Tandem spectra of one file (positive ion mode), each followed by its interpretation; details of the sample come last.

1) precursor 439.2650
strong (>30%): 95.0855 [C7H11+] 439.2664 [C22H40NaO7+ (precursor)]
medium (5-30%): 69.0702 [C5H9+] 81.0701 [C6H9+] 93.0698 [C7H9+] 105.0699 [C8H9+] 107.0855 [C8H11+] 109.1011 [C8H13+] 111.0801 [C7H11O+] 119.0856 [C9H11+] 121.1010 123.1167 [C9H15+] 131.0852 [C10H11+] 133.1011 135.1168 [C10H15+] 145.1011 [C11H13+] 147.1169 [C11H15+] 149.0959 [C10H13O+] 149.1325 [C11H17+] 157.1012 [C12H13+] 159.1169 [C12H15+] 161.1323 [C12H17+] 163.1481 [C12H19+] 171.1166 [C13H15+] 173.1327 [C13H17+] 175.1484 [C13H19+] 185.1322 [C14H17+] 187.1475 [C14H19+] 189.1273 [C13H17O+] 189.1640 [C14H21+] 199.1484 [C15H19+] 201.1634 [C15H21+] 203.1793 [C15H23+] 215.1802 [C16H23+] 217.1592 [C15H21O+] 219.1742 [C15H23O+]
Result: Level 4: C22H40O7 | [M+Na]+. Elutes at 248 s.

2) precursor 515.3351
strong (>30%): 149.0961 [C10H13O+] 515.3326 [C31H47O6+ (precursor)]
medium (5-30%): 81.0701 [C6H9+] 95.0855 [C7H11+] 107.0856 [C8H11+] 109.1011 [C8H13+] 119.0854 [C9H11+] 121.1011 133.1013 135.1169 [C10H15+] 145.1011 [C11H13+] 147.1166 [C11H15+] 149.1326 [C11H17+] 159.1168 [C12H15+] 161.1324 [C12H17+] 163.1482 [C12H19+] 171.1169 [C13H15+] 173.1325 [C13H17+] 175.1482 [C13H19+] 185.1323 [C14H17+] 187.1481 [C14H19+] 191.1428 [C13H19O+] 199.1482 [C15H19+] 201.1641 [C15H21+] 217.1589 [C15H21O+] 228.0477 233.1535 [C15H21O2+] 341.1314 383.2941 [C26H39O2+ loss of C5H8O4] 409.3118 [C28H41O2+ loss of C3H6O4] 427.3208 [C28H43O3+ loss of C3H4O3] 437.3043 [C29H41O3+ loss of C2H6O3] 455.3159 [C29H43O4+ loss of C2H4O2] 456.3189 473.3266 [C29H45O5+ loss of C2H2O] 497.3246 [C31H45O5+ loss of H2O]
Result: C31H47O6+ fits the precursor and fragments; [M+H]+ of C31H46O6. Structure not assigned. Elutes at 255 s.

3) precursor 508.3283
strong (>30%): 72.0810 [C4H10N+] 118.0861 [C5H12NO2+]
medium (5-30%): 67.0546 [C5H7+] 69.0702 [C5H9+] 81.0700 [C6H9+] 93.0698 [C7H9+] 95.0856 [C7H11+] 99.0804 [C6H11O+] 105.0698 [C8H9+] 107.0855 [C8H11+] 109.1011 [C8H13+] 119.0857 [C9H11+] 121.1010 123.1167 [C9H15+] 125.0964 [C8H13O+] 131.0855 [C10H11+] 133.1011 135.1168 [C10H15+] 145.1012 [C11H13+] 147.1174 [C11H15+] 149.0959 [C10H13O+] 149.1326 [C11H17+] 157.1017 [C12H13+] 159.1169 [C12H15+] 161.1323 [C12H17+] 165.0550 [C9H9O3+] 173.1328 [C13H17+] 175.1480 [C13H19+] 245.1530 [C16H21O2+] 258.1855 [C17H24NO+] 287.1636 [C18H23O3+] 304.1911 [C18H26NO3+] 312.1960 344.2238 [C21H30NO3+ loss of C7H16O4] 355.2636 [C24H35O2+ loss of C4H11NO5] 390.2281 [C22H32NO5+ loss of C6H14O2]
Result: Composition C28H46NO7+; not identified further. Confidence 0.95. Elutes at 247 s.

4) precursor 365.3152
strong (>30%): 72.0810 [C4H10N+] 348.2900 [C22H38NO2+ loss of NH3] 365.3166 [C22H41N2O2+ (precursor)]
medium (5-30%): 55.0548 [C4H7+] 57.0704 [C4H9+] 67.0545 [C5H7+] 69.0702 [C5H9+] 70.0654 [C4H8N+] 81.0700 [C6H9+] 83.0856 [C6H11+] 84.0809 [C5H10N+] 91.0544 [C7H7+] 93.0699 [C7H9+] 95.0856 [C7H11+] 98.0599 [C5H8NO+] 105.0699 [C8H9+] 107.0856 [C8H11+] 109.1010 [C8H13+] 119.0858 [C9H11+] 121.1014 123.1168 [C9H15+] 133.1012 135.1169 [C10H15+] 147.1167 [C11H15+] 283.1693 284.1710 285.1837 303.1941 329.1734 330.2786 [C22H36NO+ loss of H2O + NH3] 349.2921
weak (<5%): 73.0844 145.1013 [C11H13+] 161.1323 [C12H17+] 237.1645
Result: Composition C22H41N2O2+; not identified further. Confidence 0.99. Elutes at 239 s.

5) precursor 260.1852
strong (>30%): 147.1167 [C11H15+ loss of C2H11NO4] 229.1434 [C12H21O4+ loss of CH5N]
medium (5-30%): 81.0700 [C6H9+ loss of C7H17NO4] 123.1167 [C9H15+ loss of C4H11NO4] 165.1273 [C11H17O+ loss of C2H9NO3] 175.1116 [C12H15O+ loss of CH11NO3] 193.1222 [C12H17O2+ loss of CH9NO2] 211.1326 [C12H19O3+ loss of CH7NO] 230.1467 243.1585 [C13H23O4+ loss of NH3]
weak (<5%): 105.0698 [C8H9+ loss of C5H17NO4] 121.1012 148.1201 157.1010 [C12H13+ loss of CH13NO4]
Result: C13H26NO4+; most likely C13H22O4 as [M+NH4]+. No structure assigned. Confidence 0.98. Elutes at 263 s.

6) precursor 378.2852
strong (>30%): 275.2000 [C18H27O2+ loss of CH13NO4] 293.2104 [C18H29O3+ loss of CH11NO3] 325.2370 [C19H33O4+ loss of 2 H2O + NH3]
medium (5-30%): 67.0545 [C5H7+] 69.0702 [C5H9+] 81.0700 [C6H9+] 93.0698 [C7H9+] 95.0856 [C7H11+] 107.0855 [C8H11+] 109.1011 [C8H13+] 119.0854 [C9H11+] 121.1011 123.1167 [C9H15+] 131.0855 [C10H11+] 133.1012 135.1168 [C10H15+] 145.1011 [C11H13+] 147.1168 [C11H15+] 149.0960 [C10H13O+] 149.1323 [C11H17+] 153.0910 [C9H13O2+] 159.1168 [C12H15+] 167.1066 [C10H15O2+] 173.1330 [C13H17+] 217.1433 [C11H21O4+ loss of C8H19NO2] 229.1947 [C17H25+ loss of C2H15NO6] 239.1789 247.2051 [C17H27O+ loss of C2H13NO5] 257.1900 265.2161 [C17H29O2+ loss of C2H11NO4] 276.2033 289.2149 [C19H29O2+ loss of H11NO4] 294.2135 307.2260 [C19H31O3+ loss of H9NO3] 308.2283 326.2401
Result: C19H40NO6+; most likely C19H36O6 as [M+NH4]+. No structure assigned. Confidence 0.99. Elutes at 259 s.

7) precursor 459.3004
strong (>30%): 81.0700 [C6H9+] 93.0700 [C7H9+] 95.0855 [C7H11+] 97.0649 [C6H9O+] 105.0698 [C8H9+] 107.0855 [C8H11+] 109.1011 [C8H13+] 119.0854 [C9H11+] 121.1011 131.0854 [C10H11+] 133.1012 135.1170 [C10H15+] 145.1010 [C11H13+] 147.1167 [C11H15+] 149.0961 [C10H13O+] 149.1328 [C11H17+] 157.1012 [C12H13+] 159.1169 [C12H15+] 161.1325 [C12H17+] 163.1485 [C12H19+] 171.1170 [C13H15+] 173.1324 [C13H17+] 175.1485 [C13H19+] 185.1324 [C14H17+] 187.1479 [C14H19+] 199.1480 [C15H19+] 201.1636 [C15H21+] 441.2963
medium (5-30%): 67.0545 [C5H7+] 111.0805 [C7H11O+] 123.1167 [C9H15+] 188.1512 189.1638 [C14H21+] 191.1424 [C13H19O+] 395.2945 447.3475
Result: Formula C30H38N2O2 ([M+H]+), rings plus double bonds: 13. No structure assigned. Elutes at 249 s.

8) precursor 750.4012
strong (>30%): 72.0811 [C4H10N+] 127.0865 [C6H11N2O+] 202.0860 [C12H12NO2+] 286.1544 [C16H20N3O2+]
medium (5-30%): 84.0810 [C5H10N+] 120.0807 [C8H10N+] 130.0651 [C9H8N+] 132.0807 [C9H10N+] 159.0917 [C10H11N2+] 187.0865 [C11H11N2O+] 219.1129 [C12H15N2O2+] 258.1595 [C15H20N3O+] 268.1650 [C13H22N3O3+] 287.1566 366.1811 [C21H24N3O3+] 385.2225 [C21H29N4O3+]
weak (<5%): 180.1014 [C10H14NO2+]
Result: Composition C42H52N7O6+; not identified further. Confidence 0.98. Elutes at 249 s.

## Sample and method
Organism: Mus musculus
Instrument: Q Exactive
Preparation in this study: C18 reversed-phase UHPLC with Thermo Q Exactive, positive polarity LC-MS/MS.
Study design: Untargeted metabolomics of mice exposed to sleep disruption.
Strain: C57BL/6N
Method: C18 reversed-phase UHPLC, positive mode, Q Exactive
Treatment: sleep disruption (group not specified)
Dataset: ONR MouseStudy
